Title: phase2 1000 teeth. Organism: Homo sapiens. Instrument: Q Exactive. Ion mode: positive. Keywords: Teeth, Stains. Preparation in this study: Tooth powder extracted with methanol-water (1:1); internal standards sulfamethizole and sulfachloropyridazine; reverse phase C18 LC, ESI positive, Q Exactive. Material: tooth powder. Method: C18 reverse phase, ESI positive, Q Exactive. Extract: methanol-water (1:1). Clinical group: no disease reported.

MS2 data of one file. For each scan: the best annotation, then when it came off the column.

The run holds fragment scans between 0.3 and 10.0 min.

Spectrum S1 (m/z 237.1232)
94.029 999 C5H4NO+ (C7H13NO2 lost)
110.060 45 C6H8NO+ (C6H9NO2 lost)
127.075 44 C7H11O2+ (C5H6N2O lost)
128.034 71 C5H6NO3+ (C7H11N lost)
138.055 48 C7H8NO2+ (C5H9NO lost)
142.086 32
144.102 70 C7H14NO2+ (C5H3NO lost)
194.097 46
205.097 95 C11H13N2O2+ (CH4O lost)
209.129 44 C11H17N2O2+ (CO lost)
ID: Ion formula C12H17N2O3+; adduct and structure open. Confidence 0.99. Eluted at 3.2 min.

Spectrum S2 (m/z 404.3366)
81.070 543 C6H9+
83.086 267 C6H11+
95.085 612 C7H11+
109.101 482 C8H13+
121.101 255 C9H13+
123.117 238 C9H15+
133.101 221 C10H13+
161.132 251 C12H17+
183.138 482 C11H19O2+
199.133 363 C11H19O3+
245.226 790
263.237 560
307.262 931 C20H35O2+ (C2H11NO3 lost)
325.273 999 C20H37O3+ (C2H9NO2 lost)
ID: C22H46NO5+; most likely C22H42O5 as [M+NH4]+. No structure assigned. Likely class: Fatty Acyls. Confidence 0.91. Eluted at 6.0 min.
Chance of each structure for C22H42O5 [M+NH4]+: 2-(2-hydroxyethoxy)ethyl (Z,12R)-12-hydroxyoctadec-9-enoate, CCCCCCC(O)CC=CCCCCCCCC(=O)OCCOCCO, p=26%; CCCCCCCCC1OC1CCCCCCCC(=O)OCCOCCO (in silico), p=3%; other, p=71%

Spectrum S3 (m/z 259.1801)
109.076 181 C6H9N2+ (C10H14O lost)
147.080 35
159.080 41 C11H11O+ (C5H12N2 lost)
161.096 999 C11H13O+ (C5H10N2 lost)
163.112 52 C11H15O+ (C5H8N2 lost)
177.128 133 C12H17O+ (C4H6N2 lost)
190.123 34
203.143 379 C14H19O+ (C2H4N2 lost)
232.170 253 C15H22NO+ (HCN lost)
259.181 434 C16H23N2O+ (precursor)
ID: C16H23N2O+; most likely C16H22N2O as [M+H]+. No structure assigned. Confidence 0.74. Eluted at 4.0 min.

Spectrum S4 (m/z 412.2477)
98.060 999 C5H8NO+
165.091 374 C10H13O2+
189.091 85 C12H13O2+
229.146 98
230.130 49
231.138 40 C15H19O2+ (C10H15NO2 lost)
267.102 46 C17H15O3+ (C8H19NO lost)
351.195 156 C23H27O3+ (C2H7NO lost)
353.175 130 C22H25O4+ (C3H9N lost)
365.211 52 C24H29O3+ (CH5NO lost)
366.244 107 C24H32NO2+ (CH2O2 lost)
394.238 936 C25H32NO3+ (H2O lost)
395.222 278 C25H31O4+ (NH3 lost)
412.249 282 C25H34NO4+ (precursor)
ID: Ion formula C25H34NO4+; adduct and structure open. Confidence 0.99. Eluted at 3.7 min.

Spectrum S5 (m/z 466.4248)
81.070 34 C6H9+
83.085 21
84.081 32 C5H10N+
85.065 37 C5H9O+
102.091 162 C5H12NO+
123.117 36 C9H15+
185.998 50
309.278 408 C20H37O2+ (C9H19NO lost)
326.305 107 C20H40NO2+ (C9H16O lost)
366.337 704 C23H44NO2+ (C6H12O lost)
466.425 999 C29H56NO3+ (precursor)
ID: C29H56NO3+; most likely C29H55NO3 as [M+H]+. No structure assigned. Likely class: Fatty Acyls. Confidence 0.97. Eluted at 5.9 min.
Chance of each structure for C29H55NO3 [M+H]+: CCCCCCCCC=CCCCCCCCC(=O)OCCN1C(C)(C)CC(O)CC1(C)C (in silico), p=17%; other, p=83%

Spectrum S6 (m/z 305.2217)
120.081 30
140.143 999 C9H18N+ (C9H11NO2 lost)
184.133 70 C10H18NO2+ (C8H11N lost)
260.148 39
305.222 531 C18H29N2O2+ (precursor)
ID: C18H29N2O2+; most likely C18H28N2O2 as [M+H]+. No structure assigned. Likely class: Carboxylic acids and derivatives. Confidence 0.94. Eluted at 3.2 min.
Chance of each structure for C18H28N2O2 [M+H]+: CCCCN1CCCCC1C(=O)Nc1c(C)cc(O)cc1C, p=22%; CCCC[N+]1([O-])CCCCC1C(=O)Nc1c(C)cccc1C, p=3%; other, p=75%

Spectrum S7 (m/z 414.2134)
86.097 207 C5H12N+
118.065 33
130.065 54 C9H8N+
199.087 330 C12H11N2O+
227.082 535 C13H11N2O2+ (C8H17N3O2 lost)
256.108 766 C14H14N3O2+ (C7H14N2O2 lost)
284.103 999 C15H14N3O3+ (C6H14N2O lost)
369.192 485 C20H25N4O3+ (CH3NO lost)
397.187 127 C21H25N4O4+ (NH3 lost)
ID: Ion formula C21H28N5O4+; adduct and structure open. Likely class: Carboxylic acids and derivatives. Confidence 0.99. Eluted at 3.1 min.

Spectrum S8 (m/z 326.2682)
79.054 66 C6H7+
81.070 81 C6H9+
93.070 109 C7H9+
95.049 69 C6H7O+
95.086 71 C7H11+
107.086 89 C8H11+
135.117 57 C10H15+ (C9H21NO3 lost)
147.117 77 C11H15+ (C8H21NO3 lost)
149.133 59 C11H17+ (C8H19NO3 lost)
151.112 154 C10H15O+ (C9H21NO2 lost)
161.133 114 C12H17+ (C7H19NO3 lost)
241.195 66 C18H25+ (CH11NO3 lost)
277.216 999 C18H29O2+ (CH7NO lost)
295.226 97 C18H31O3+ (CH5N lost)
ID: Ion formula C19H36NO3+; adduct and structure open. Confidence 0.99. Eluted at 5.4 min.

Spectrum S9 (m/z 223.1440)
163.086 23 C9H11N2O+ (C3H8O lost)
164.107 11 C10H14NO+ (C2H5NO lost)
167.082 11 C8H11N2O2+ (C4H8 lost)
177.102 17 C10H13N2O+ (C2H6O lost)
177.138 12 C11H17N2+ (CH2O2 lost)
178.122 10 C11H16NO+ (CH3NO lost)
180.089 110 C9H12N2O2+•
181.097 122 C9H13N2O2+ (C3H6 lost)
185.082 23
186.090 64
195.149 10 C11H19N2O+ (CO lost)
205.097 25
205.133 24 C12H17N2O+ (H2O lost)
223.144 999 C12H19N2O2+ (precursor)
ID: Ion formula C12H19N2O2+; adduct and structure open. Confidence 0.99. Eluted at 2.2 min.

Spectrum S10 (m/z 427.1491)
86.096 268 C5H12N+
98.060 60 C5H8NO+
119.049 72 C8H7O+
120.081 910 C8H10N+
123.044 113 C7H7O2+
126.055 70 C6H8NO2+
136.076 999 C8H10NO+
147.044 92 C9H7O2+
165.055 629 C9H9O3+
182.081 661 C9H12NO3+
200.071 80 C12H10NO2+
211.143 78
218.081 511 C12H12NO3+
239.138 54
ID: C22H23N2O7+; most likely C22H22N2O7 as [M+H]+. No structure assigned. Likely class: Carboxylic acids and derivatives. Confidence 0.99. Eluted at 2.8 min.
Chance of each structure for C22H22N2O7 [M+H]+: O=C(O)C=CC(=O)NC(Cc1ccccc1)C(=O)NC(Cc1ccc(O)cc1)C(=O)O (in silico), p=15%; other, p=85%

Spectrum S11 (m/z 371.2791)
81.070 476 C6H9+
83.086 270 C6H11+
93.070 308 C7H9+
95.086 513 C7H11+
107.085 362 C8H11+
109.101 360 C8H13+
121.101 339 C9H13+
123.117 185 C9H15+
135.117 449 C10H15+
153.127 753 C10H17O+
243.211 185
261.221 270 C18H29O+ (C3H10O4 lost)
279.232 799 C18H31O2+ (C3H8O3 lost)
353.269 999 C21H37O4+ (H2O lost)
ID: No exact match. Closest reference: MG 18:2 ([M+H]+ 355.2843), shifted by +15.9949 (+O). 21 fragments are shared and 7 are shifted. Formula C21H38O5, [M+H]+. The formula is firmer than the structure. Eluted at 5.2 min.
